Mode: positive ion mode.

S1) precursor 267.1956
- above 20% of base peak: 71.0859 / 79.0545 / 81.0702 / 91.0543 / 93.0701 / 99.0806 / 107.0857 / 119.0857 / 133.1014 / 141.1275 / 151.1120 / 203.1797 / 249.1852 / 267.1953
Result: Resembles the [M+H-2H2O]+ spectrum of FA 18:2;O3 (m/z 293.2111); the precursor differs by -C2H2. Ion formula C16H27O3+. Treat the relationship as a lead only. tR 9.9 min.
Peak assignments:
267.1953: precursor
249.1852: C16H25O2+
203.1797: C15H23+
151.1120: C10H15O+
133.1014: C10H13+
119.0857: C9H11+
107.0857: C8H11+
99.0806: C6H11O+
93.0701: C7H9+
91.0543: C7H7+
81.0702: C6H9+
79.0545: C6H7+
71.0859: C5H11+

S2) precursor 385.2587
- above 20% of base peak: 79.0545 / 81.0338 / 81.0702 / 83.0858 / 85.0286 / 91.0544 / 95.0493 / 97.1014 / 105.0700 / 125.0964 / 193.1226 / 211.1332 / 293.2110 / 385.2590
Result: Composition C21H37O6+; not identified further. tR 9.8 min.
Peak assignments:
385.2590: precursor
293.2110: C18H29O3+
211.1332: C12H19O3+
193.1226: C12H17O2+
125.0964: C8H13O+
105.0700: C8H9+
97.1014: C7H13+
95.0493: C6H7O+
91.0544: C7H7+
85.0286: C4H5O2+
83.0858: C6H11+
81.0702: C6H9+
81.0338: C5H5O+
79.0545: C6H7+

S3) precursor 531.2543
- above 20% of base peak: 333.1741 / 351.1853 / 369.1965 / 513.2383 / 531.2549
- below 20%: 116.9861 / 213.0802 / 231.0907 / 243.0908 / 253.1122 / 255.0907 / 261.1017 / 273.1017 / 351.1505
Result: No confident match or formula. tR 9.6 min.

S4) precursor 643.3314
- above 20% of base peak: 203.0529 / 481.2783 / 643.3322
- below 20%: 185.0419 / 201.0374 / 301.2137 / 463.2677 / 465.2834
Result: Likely formula C30H52O13 ([M+Na]+, ion C30H52NaO13+). tR 9.8 min.
Possible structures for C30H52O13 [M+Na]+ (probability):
CCCCCC=CCC=CCCCCCCCC(=O)OC1(OC2(CO)OC(CO)C(O)C2O)OC(CO)C(O)C(O)C1O: 0.17
none of these: 0.83
Peak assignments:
643.3322: precursor
481.2783: C24H42NaO8+
463.2677: C24H40NaO7+
301.2137: C18H30NaO2+
203.0529: C6H12NaO6+
201.0374: C6H10NaO6+
185.0419: C6H10NaO5+

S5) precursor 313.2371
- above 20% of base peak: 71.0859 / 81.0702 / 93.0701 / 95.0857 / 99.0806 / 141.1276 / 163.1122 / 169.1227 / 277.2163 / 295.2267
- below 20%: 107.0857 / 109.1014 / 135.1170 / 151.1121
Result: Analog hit: FA 18:2;O | [M+H]+ | delta +15.9949 | +O. Formula C18H32O4, [M+H]+. Most simply an extra oxygen (hydroxylated or oxidized form), position undetermined. Treat the relationship as a lead only. tR 9.6 min.
Peak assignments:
295.2267: C18H31O3+
277.2163: C18H29O2+
169.1227: C10H17O2+
163.1122: C11H15O+
151.1121: C10H15O+
135.1170: C10H15+
109.1014: C8H13+
107.0857: C8H11+
99.0806: C6H11O+
95.0857: C7H11+
93.0701: C7H9+
81.0702: C6H9+
71.0859: C5H11+

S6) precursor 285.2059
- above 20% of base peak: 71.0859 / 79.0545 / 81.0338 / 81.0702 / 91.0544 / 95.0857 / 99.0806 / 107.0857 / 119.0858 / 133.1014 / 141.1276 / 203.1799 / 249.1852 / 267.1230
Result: Likely formula C16H28O4 ([M+H]+, ion C16H29O4+). tR 9.8 min.
Peak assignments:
249.1852: C16H25O2+
203.1799: C15H23+
141.1276: C9H17O+
133.1014: C10H13+
119.0858: C9H11+
107.0857: C8H11+
99.0806: C6H11O+
95.0857: C7H11+
91.0544: C7H7+
81.0702: C6H9+
81.0338: C5H5O+
79.0545: C6H7+
71.0859: C5H11+

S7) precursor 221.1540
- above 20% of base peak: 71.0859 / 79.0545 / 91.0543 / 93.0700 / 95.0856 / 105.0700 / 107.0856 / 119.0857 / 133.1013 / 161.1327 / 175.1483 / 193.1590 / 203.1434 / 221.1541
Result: Composition C14H21O2+; not identified further. tR 9.9 min.
Peak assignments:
221.1541: precursor
203.1434: C14H19O+
193.1590: C13H21O+
175.1483: C13H19+
161.1327: C12H17+
133.1013: C10H13+
119.0857: C9H11+
107.0856: C8H11+
105.0700: C8H9+
95.0856: C7H11+
93.0700: C7H9+
91.0543: C7H7+
79.0545: C6H7+
71.0859: C5H11+

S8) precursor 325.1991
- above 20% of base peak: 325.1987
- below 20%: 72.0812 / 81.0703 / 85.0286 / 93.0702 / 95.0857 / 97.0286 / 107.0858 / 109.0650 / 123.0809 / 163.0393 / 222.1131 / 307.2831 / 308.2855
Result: Likely formula C16H30O5 ([M+Na]+, ion C16H30NaO5+). tR 9.7 min.
Peak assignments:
325.1987: precursor
123.0809: C8H11O+
109.0650: C7H9O+
107.0858: C8H11+
97.0286: C5H5O2+
95.0857: C7H11+
93.0702: C7H9+
85.0286: C4H5O2+
81.0703: C6H9+

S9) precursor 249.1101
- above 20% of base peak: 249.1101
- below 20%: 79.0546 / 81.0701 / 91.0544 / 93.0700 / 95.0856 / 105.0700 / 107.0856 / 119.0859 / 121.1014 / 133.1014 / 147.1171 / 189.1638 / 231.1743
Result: Likely formula C12H18O4 ([M+Na]+, ion C12H18NaO4+). tR 9.7 min.
Peak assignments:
249.1101: precursor
147.1171: C11H15+
133.1014: C10H13+
121.1014: C9H13+
119.0859: C9H11+
107.0856: C8H11+
105.0700: C8H9+
95.0856: C7H11+
93.0700: C7H9+
91.0544: C7H7+
81.0701: C6H9+
79.0546: C6H7+

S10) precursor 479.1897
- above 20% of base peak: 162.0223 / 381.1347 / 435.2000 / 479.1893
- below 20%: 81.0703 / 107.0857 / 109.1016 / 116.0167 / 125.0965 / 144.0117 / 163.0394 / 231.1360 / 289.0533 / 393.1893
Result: Likely formula C22H32O10 ([M+Na]+, ion C22H32NaO10+). tR 9.6 min.
Possible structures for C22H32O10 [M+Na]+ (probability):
CC1=CC(=O)CC(C)(C)C1C=CC(C)OC1OC(COC(=O)CC(=O)O)C(O)C(O)C1O (in silico): 0.10
none of these: 0.90
Peak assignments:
479.1893: precursor
435.2000: C21H32NaO8+
393.1893: C19H30NaO7+
289.0533: C9H14NaO9+
231.1360: C13H20NaO2+
163.0394: C9H7O3+
125.0965: C8H13O+
109.1016: C8H13+
107.0857: C8H11+
81.0703: C6H9+

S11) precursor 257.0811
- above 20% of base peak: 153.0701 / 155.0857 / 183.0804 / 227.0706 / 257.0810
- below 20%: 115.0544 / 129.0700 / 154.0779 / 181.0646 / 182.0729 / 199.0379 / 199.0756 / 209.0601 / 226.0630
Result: Composition C15H13O4+; not identified further. tR 9.6 min.
Peak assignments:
257.0810: precursor
227.0706: C14H11O3+
226.0630: C14H10O3+•
209.0601: C14H9O2+
199.0756: C13H11O2+
183.0804: C13H11O+
182.0729: C13H10O+•
181.0646: C13H9O+
155.0857: C12H11+
154.0779: C12H10+•
153.0701: C12H9+
129.0700: C10H9+
115.0544: C9H7+

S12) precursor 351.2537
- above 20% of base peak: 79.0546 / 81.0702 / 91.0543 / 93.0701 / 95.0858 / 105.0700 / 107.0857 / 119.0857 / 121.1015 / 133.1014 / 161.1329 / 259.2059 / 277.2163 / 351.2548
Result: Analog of FA 18:3;O; mass difference +56.0262, +C3H4O. Likely C21H34O4, observed as [M+H]+. Treat the relationship as a lead only. tR 9.6 min.
Peak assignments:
351.2548: precursor
277.2163: C18H29O2+
259.2059: C18H27O+
161.1329: C12H17+
133.1014: C10H13+
121.1015: C9H13+
119.0857: C9H11+
107.0857: C8H11+
105.0700: C8H9+
95.0858: C7H11+
93.0701: C7H9+
91.0543: C7H7+
81.0702: C6H9+
79.0546: C6H7+

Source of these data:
Species named by the depositors: Solanum lycopersicum
Instrument: Q Exactive
Preparation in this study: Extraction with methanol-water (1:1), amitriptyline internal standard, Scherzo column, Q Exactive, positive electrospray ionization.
Extract: methanol-water (1:1)
Method: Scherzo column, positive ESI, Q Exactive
Data set: Tomato Endophyte Positive Mode
Accession: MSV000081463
